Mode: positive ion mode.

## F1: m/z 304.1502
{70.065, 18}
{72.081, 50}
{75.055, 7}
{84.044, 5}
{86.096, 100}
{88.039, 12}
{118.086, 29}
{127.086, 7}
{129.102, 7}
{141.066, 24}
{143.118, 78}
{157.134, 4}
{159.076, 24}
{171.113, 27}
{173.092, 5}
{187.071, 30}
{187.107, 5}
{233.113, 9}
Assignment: Peaks explained: 143.118 C7H15N2O+, 86.096 C5H12N+, 72.081 C4H10N+. C12H22N3O6+; most likely C12H21N3O6 as [M+H]+. No structure assigned. Confidence 0.96. RT 1.3 min.
Candidates for C12H21N3O6 [M+H]+, with the chance of each: Gly-Ile-Asp, CCC(C)C(NC(=O)CN)C(=O)NC(CC(=O)O)C(=O)O: 9%; Gly-Leu-Asp, CC(C)CC(NC(=O)CN)C(=O)NC(CC(=O)O)C(=O)O: 4%; other: 87%

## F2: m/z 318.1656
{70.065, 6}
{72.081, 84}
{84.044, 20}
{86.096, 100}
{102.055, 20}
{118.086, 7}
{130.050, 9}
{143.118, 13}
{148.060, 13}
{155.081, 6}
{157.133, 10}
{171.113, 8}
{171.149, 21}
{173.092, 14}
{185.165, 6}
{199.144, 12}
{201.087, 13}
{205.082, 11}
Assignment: Fragments: 173.092 C7H13N2O3+, 171.149 C9H19N2O+, 102.055 C4H8NO2+, 86.096 C5H12N+, 84.044 C4H6NO+, 72.081 C4H10N+. C13H24N3O6+; most likely C13H23N3O6 as [M+H]+. No structure assigned. Confidence 0.99. RT 1.4 min.
Candidates for C13H23N3O6 [M+H]+, with the chance of each: Ala-Val-Glu, CC(N)C(=O)NC(C(=O)NC(CCC(=O)O)C(=O)O)C(C)C: 9%; Val-Ala-Glu, CC(NC(=O)C(N)C(C)C)C(=O)NC(CCC(=O)O)C(=O)O: 7%; Gly-Ile-Glu, CCC(C)C(NC(=O)CN)C(=O)NC(CCC(=O)O)C(=O)O: 3%; other: 81%

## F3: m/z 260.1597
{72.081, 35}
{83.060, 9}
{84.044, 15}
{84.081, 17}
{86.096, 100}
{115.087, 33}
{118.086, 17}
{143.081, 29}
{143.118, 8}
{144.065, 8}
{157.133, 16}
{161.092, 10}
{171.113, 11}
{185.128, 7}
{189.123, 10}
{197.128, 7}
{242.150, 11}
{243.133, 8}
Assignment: C11H22N3O4+; most likely C11H21N3O4 as [M+H]+. No structure assigned. Confidence 0.99. RT 1.4 min.
Candidates for C11H21N3O4 [M+H]+, with the chance of each: Gln-Ile, CCC(C)C(NC(=O)C(N)CCC(N)=O)C(=O)O: 12%; other: 88%

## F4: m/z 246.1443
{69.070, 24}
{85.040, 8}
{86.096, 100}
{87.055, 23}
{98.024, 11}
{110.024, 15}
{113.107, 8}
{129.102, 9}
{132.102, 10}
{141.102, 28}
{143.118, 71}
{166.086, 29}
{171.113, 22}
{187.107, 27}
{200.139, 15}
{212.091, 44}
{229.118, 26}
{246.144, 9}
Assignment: Main product ions: 143.118 C7H15N2O+, 86.096 C5H12N+. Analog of aspartylleucine (CC(C)CC(NC(=O)C(N)CC(=O)O)C(=O)O); mass difference -0.9840, +HN -O. So [M+H]+ of C10H19N3O4. The formula is firmer than the structure. RT 1.4 min.

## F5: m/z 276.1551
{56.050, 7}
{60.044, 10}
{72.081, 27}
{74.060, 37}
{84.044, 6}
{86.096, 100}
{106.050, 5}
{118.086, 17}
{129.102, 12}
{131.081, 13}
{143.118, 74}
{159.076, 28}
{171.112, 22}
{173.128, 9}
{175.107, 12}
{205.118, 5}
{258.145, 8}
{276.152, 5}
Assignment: C11H22N3O5+; most likely C11H21N3O5 as [M+H]+. No structure assigned. Confidence 1.00. RT 1.3 min.
Candidates for C11H21N3O5 [M+H]+, with the chance of each: Gly-Leu-Ser, CC(C)CC(NC(=O)CN)C(=O)NC(CO)C(=O)O: 15%; other: 85%

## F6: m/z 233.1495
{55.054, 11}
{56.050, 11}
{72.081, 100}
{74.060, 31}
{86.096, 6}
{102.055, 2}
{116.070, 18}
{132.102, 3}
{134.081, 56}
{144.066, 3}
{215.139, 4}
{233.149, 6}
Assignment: C10H21N2O4+; most likely C10H20N2O4 as [M+H]+. No structure assigned. Confidence 1.00. RT 1.4 min.
Candidates for C10H20N2O4 [M+H]+, with the chance of each: COC(=O)C(NC(=O)C(N)C(C)C)C(C)O (in silico): 20%; other: 80%

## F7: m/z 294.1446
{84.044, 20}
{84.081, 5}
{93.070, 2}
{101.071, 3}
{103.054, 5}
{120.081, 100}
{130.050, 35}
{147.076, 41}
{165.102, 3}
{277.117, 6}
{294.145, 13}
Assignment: [M+H]+ of C14H19N3O4. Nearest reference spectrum Phe-Gln, NC(=O)CCC(NC(=O)C(N)Cc1ccccc1)C(=O)O; the fit is partial, so an isomer is as likely. RT 1.3 min.

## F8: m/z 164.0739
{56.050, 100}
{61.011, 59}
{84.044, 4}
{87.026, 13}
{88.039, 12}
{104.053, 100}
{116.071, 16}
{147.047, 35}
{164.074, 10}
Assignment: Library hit: Methionine methyl ester; C6H13NO2S; [M+H]+; O=C(OC)C(N)CCSC. RT 1.3 min.

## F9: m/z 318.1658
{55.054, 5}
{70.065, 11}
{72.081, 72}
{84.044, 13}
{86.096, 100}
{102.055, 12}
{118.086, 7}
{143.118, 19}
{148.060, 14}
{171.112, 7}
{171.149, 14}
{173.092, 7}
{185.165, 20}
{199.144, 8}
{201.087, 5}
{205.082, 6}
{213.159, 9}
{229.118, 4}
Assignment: C13H24N3O6+; most likely C13H23N3O6 as [M+H]+. No structure assigned. Confidence 0.99. RT 1.4 min.
Candidates for C13H23N3O6 [M+H]+, with the chance of each: Ala-Val-Glu, CC(N)C(=O)NC(C(=O)NC(CCC(=O)O)C(=O)O)C(C)C: 9%; Val-Ala-Glu, CC(NC(=O)C(N)C(C)C)C(=O)NC(CCC(=O)O)C(=O)O: 7%; Gly-Ile-Glu, CCC(C)C(NC(=O)CN)C(=O)NC(CCC(=O)O)C(=O)O: 3%; other: 81%

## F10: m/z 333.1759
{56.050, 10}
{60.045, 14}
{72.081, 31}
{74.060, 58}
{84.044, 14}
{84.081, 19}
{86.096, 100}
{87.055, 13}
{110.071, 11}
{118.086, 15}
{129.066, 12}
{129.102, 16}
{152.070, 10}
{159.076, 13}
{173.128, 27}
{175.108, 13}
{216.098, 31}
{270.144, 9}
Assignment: Assigned ions: 86.096 C5H12N+, 74.060 C3H8NO+, 72.081 C4H10N+. C13H25N4O6+; most likely C13H24N4O6 as [M+H]+. No structure assigned. Confidence 0.94. RT 1.3 min.

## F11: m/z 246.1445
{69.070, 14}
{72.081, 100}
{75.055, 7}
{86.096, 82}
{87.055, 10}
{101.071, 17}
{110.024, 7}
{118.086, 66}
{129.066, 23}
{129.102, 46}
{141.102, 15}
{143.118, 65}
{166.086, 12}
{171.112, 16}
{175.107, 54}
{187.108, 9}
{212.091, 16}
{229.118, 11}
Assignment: Fragment formulas: 143.118 C7H15N2O+, 118.086 C5H12NO2+, 86.096 C5H12N+, 72.081 C4H10N+. C10H20N3O4+; most likely C10H19N3O4 as [M+H]+. No structure assigned. Confidence 0.98. RT 1.4 min.

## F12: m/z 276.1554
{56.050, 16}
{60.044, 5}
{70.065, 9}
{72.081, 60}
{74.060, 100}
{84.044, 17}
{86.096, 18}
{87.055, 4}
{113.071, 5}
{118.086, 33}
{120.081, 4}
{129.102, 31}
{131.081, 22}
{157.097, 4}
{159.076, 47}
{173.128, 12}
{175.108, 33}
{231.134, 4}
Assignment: C11H22N3O5+; most likely C11H21N3O5 as [M+H]+. No structure assigned. Confidence 0.98. RT 1.4 min.
Candidates for C11H21N3O5 [M+H]+, with the chance of each: Thr-Gly-Val, CC(C)C(NC(=O)CNC(=O)C(N)C(C)O)C(=O)O: 27%; other: 73%

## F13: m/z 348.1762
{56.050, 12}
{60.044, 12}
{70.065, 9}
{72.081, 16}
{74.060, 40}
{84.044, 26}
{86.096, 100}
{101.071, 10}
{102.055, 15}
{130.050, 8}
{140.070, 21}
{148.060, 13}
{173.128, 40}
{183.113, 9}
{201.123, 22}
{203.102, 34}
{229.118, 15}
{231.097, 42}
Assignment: Fragments: 231.097 C9H15N2O5+, 86.096 C5H12N+. C14H26N3O7+; most likely C14H25N3O7 as [M+H]+. No structure assigned. Confidence 0.99. RT 1.4 min.

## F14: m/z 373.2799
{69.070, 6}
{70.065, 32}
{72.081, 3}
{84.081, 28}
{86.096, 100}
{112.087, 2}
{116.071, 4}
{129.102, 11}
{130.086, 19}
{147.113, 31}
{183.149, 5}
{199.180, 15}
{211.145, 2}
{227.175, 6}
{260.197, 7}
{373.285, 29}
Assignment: [M+H]+, C18H36N4O4, CCC(C)C(N)C(=O)NC(C(=O)NC(CCCCN)C(=O)O)C(C)CC, isoleucylisoleucyllysine [level 2] A positional isomer or stereoisomer could give the same spectrum. RT 1.3 min.

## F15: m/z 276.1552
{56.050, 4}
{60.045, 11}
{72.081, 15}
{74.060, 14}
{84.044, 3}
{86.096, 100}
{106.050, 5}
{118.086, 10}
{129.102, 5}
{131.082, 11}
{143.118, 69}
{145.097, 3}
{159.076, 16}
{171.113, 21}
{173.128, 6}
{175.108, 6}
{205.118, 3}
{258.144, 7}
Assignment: Fragments: 171.113 C8H15N2O2+, 159.076 C6H11N2O3+, 143.118 C7H15N2O+, 86.096 C5H12N+. C11H22N3O5+; most likely C11H21N3O5 as [M+H]+. No structure assigned. Confidence 1.00. RT 1.3 min.
Candidates for C11H21N3O5 [M+H]+, with the chance of each: Gly-Leu-Ser, CC(C)CC(NC(=O)CN)C(=O)NC(CO)C(=O)O: 15%; other: 85%

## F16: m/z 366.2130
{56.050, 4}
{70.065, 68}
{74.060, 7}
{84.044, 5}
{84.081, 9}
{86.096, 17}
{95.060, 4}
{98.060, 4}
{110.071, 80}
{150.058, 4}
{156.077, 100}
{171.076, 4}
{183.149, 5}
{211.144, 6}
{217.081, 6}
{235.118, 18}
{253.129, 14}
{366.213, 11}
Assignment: C17H28N5O4+; most likely C17H27N5O4 as [M+H]+. No structure assigned. Confidence 0.99. RT 1.3 min.
Candidates for C17H27N5O4 [M+H]+, with the chance of each: CC(C)CC(N)C(=O)N1CCCC1C(=O)NC(Cc1cnc[nH]1)C(=O)O: 49%; CCC(C)C(N)C(=O)N1CCCC1C(=O)NC(Cc1cnc[nH]1)C(=O)O: 6%; other: 45%

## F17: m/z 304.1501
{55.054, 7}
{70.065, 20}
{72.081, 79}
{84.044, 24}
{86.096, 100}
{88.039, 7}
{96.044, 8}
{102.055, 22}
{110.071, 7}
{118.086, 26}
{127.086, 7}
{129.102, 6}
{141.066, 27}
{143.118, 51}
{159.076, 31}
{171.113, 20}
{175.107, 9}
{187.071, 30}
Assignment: Main product ions: 143.118 C7H15N2O+, 86.096 C5H12N+, 72.081 C4H10N+. C12H22N3O6+; most likely C12H21N3O6 as [M+H]+. No structure assigned. Confidence 0.97. RT 1.2 min.
Candidates for C12H21N3O6 [M+H]+, with the chance of each: Val-Ala-Asp, CC(NC(=O)C(N)C(C)C)C(=O)NC(CC(=O)O)C(=O)O: 10%; Gly-Ile-Asp, CCC(C)C(NC(=O)CN)C(=O)NC(CC(=O)O)C(=O)O: 4%; other: 86%

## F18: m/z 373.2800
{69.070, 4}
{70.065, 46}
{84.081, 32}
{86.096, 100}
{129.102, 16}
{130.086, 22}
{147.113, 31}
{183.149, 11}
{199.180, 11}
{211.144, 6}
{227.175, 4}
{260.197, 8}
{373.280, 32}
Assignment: [M+H]+ of isoleucylisoleucyllysine (C18H36N4O4); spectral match. CCC(C)C(N)C(=O)NC(C(=O)NC(CCCCN)C(=O)O)C(C)CC Isomers are not excluded. RT 1.4 min.

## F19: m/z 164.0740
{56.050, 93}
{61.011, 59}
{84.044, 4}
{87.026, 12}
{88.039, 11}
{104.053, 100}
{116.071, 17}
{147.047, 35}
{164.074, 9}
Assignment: Methionine methyl ester, C6H13NO2S, [M+H]+, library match (level 2). SMILES NC(CCSC)C(=O)OC. RT 1.3 min.

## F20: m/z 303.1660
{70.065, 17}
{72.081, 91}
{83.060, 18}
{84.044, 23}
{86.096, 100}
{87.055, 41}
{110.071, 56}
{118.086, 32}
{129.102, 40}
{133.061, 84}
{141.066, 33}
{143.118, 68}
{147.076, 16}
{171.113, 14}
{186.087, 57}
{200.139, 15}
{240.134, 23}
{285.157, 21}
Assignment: Ion formula probably C12H23N4O5+. Confidence 0.69. RT 1.2 min.

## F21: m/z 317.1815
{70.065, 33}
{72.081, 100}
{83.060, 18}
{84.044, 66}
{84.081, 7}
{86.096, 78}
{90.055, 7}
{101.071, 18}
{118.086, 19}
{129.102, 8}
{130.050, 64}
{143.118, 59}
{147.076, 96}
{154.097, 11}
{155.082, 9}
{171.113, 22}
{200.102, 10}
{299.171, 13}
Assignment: Fragments: 147.076 C5H11N2O3+, 86.096 C5H12N+, 72.081 C4H10N+. C13H25N4O5+; most likely C13H24N4O5 as [M+H]+. No structure assigned. Confidence 0.95. RT 1.3 min.
Candidates for C13H24N4O5 [M+H]+, with the chance of each: Gly-Ile-Gln, CCC(C)C(NC(=O)CN)C(=O)NC(CCC(N)=O)C(=O)O: 9%; Gly-Leu-Gln, CC(C)CC(NC(=O)CN)C(=O)NC(CCC(N)=O)C(=O)O: 5%; Leu-Ala-Asn, CC(C)CC(N)C(=O)NC(C)C(=O)NC(CC(N)=O)C(=O)O: 4%; other: 82%

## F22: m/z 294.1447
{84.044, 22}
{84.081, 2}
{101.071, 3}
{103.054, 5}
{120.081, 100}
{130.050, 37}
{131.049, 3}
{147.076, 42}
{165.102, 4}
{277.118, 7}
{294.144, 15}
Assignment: Tentative: Phe-Gln (C14H19N3O4, [M+H]+), C(N)(Cc1ccccc1)C(=O)NC(CCC(N)=O)C(=O)O, or a close isomer. RT 1.2 min.

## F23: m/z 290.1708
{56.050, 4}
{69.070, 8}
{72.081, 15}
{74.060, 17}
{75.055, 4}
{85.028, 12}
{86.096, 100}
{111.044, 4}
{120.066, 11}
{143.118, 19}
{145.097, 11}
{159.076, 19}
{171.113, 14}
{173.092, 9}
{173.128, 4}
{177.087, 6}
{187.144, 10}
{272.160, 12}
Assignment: C12H24N3O5+; most likely C12H23N3O5 as [M+H]+. No structure assigned. Confidence 0.97. RT 1.4 min.
Candidates for C12H23N3O5 [M+H]+, with the chance of each: Gly-Ile-Thr, CCC(C)C(NC(=O)CN)C(=O)NC(C(=O)O)C(C)O: 23%; Gly-Leu-Thr, CC(C)CC(NC(=O)CN)C(=O)NC(C(=O)O)C(C)O: 5%; other: 72%

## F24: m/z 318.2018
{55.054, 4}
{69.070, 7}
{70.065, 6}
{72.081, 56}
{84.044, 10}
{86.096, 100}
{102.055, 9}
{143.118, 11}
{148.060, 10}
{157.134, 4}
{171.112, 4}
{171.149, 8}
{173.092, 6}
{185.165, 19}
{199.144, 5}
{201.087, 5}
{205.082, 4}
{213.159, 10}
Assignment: Fragment formulas: 185.165 C10H21N2O+, 143.118 C7H15N2O+, 86.096 C5H12N+, 72.081 C4H10N+. C14H28N3O5+; most likely C14H27N3O5 as [M+H]+. No structure assigned. Confidence 0.97. RT 1.4 min.
Candidates for C14H27N3O5 [M+H]+, with the chance of each: Val-Ile-Ser, CCC(C)C(NC(=O)C(N)C(C)C)C(=O)NC(CO)C(=O)O: 13%; Val-Leu-Ser, CC(C)CC(NC(=O)C(N)C(C)C)C(=O)NC(CO)C(=O)O: 6%; Ile-Val-Ser, CCC(C)C(N)C(=O)NC(C(=O)NC(CO)C(=O)O)C(C)C: 6%; Leu-Val-Ser, CC(C)CC(N)C(=O)NC(C(=O)NC(CO)C(=O)O)C(C)C: 3%; other: 72%

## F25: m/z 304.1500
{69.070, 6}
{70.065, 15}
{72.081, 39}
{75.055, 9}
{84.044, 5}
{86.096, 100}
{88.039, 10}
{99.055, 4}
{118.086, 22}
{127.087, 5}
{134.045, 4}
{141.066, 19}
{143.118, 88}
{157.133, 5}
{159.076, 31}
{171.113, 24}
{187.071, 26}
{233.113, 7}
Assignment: C12H22N3O6+; most likely C12H21N3O6 as [M+H]+. No structure assigned. Confidence 0.97. RT 1.3 min.
Candidates for C12H21N3O6 [M+H]+, with the chance of each: Gly-Ile-Asp, CCC(C)C(NC(=O)CN)C(=O)NC(CC(=O)O)C(=O)O: 9%; Gly-Leu-Asp, CC(C)CC(NC(=O)CN)C(=O)NC(CC(=O)O)C(=O)O: 4%; other: 87%

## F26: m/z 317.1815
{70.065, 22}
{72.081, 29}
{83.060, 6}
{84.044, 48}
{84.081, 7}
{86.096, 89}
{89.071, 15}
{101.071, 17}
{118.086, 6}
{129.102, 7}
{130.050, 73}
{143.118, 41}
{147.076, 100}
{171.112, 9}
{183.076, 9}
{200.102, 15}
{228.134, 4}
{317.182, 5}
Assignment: C13H25N4O5+; most likely C13H24N4O5 as [M+H]+. No structure assigned. Confidence 0.97. RT 1.3 min.
Candidates for C13H24N4O5 [M+H]+, with the chance of each: Gly-Leu-Gln, CC(C)CC(NC(=O)CN)C(=O)NC(CCC(N)=O)C(=O)O: 17%; Gly-Ile-Gln, CCC(C)C(NC(=O)CN)C(=O)NC(CCC(N)=O)C(=O)O: 12%; other: 71%

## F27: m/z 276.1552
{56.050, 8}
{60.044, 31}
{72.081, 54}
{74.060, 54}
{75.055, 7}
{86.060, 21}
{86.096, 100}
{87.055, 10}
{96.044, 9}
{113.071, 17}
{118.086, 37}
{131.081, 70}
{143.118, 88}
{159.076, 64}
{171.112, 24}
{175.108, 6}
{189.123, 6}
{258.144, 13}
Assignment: C11H22N3O5+; most likely C11H21N3O5 as [M+H]+. No structure assigned. Confidence 1.00. RT 1.2 min.
Candidates for C11H21N3O5 [M+H]+, with the chance of each: Gly-Thr-Val, CC(C)C(NC(=O)C(NC(=O)CN)C(C)O)C(=O)O: 29%; Ser-Ala-Val, CC(NC(=O)C(N)CO)C(=O)NC(C(=O)O)C(C)C: 13%; Ala-Ser-Val, CC(N)C(=O)NC(CO)C(=O)NC(C(=O)O)C(C)C: 3%; other: 55%

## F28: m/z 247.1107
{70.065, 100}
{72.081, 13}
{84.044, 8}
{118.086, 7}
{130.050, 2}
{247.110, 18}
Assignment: The ion is C10H19N2O3S+. Confidence 0.94. RT 1.2 min.

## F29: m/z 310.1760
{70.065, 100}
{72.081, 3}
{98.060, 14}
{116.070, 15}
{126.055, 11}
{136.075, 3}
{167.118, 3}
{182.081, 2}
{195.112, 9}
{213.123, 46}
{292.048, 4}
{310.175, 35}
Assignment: Main product ions: 213.123 C10H17N2O3+, 116.070 C5H10NO2+, 98.060 C5H8NO+, 70.065 C4H8N+. The ion is C15H24N3O4+. Possibly formed in the source. Confidence 1.00. RT 1.3 min.

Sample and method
Organism or sample type: Mus musculus
MS platform: Q Exactive
Study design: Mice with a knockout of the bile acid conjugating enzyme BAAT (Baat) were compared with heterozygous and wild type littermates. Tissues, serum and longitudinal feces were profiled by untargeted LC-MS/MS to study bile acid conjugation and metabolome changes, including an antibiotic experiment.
Sample metadata: extract: 70% methanol; genotype: Baat knockout; material: duodenum
Study: BAAT knockout mouse metabolome
Keywords: Mouse, bile acid, BAAT
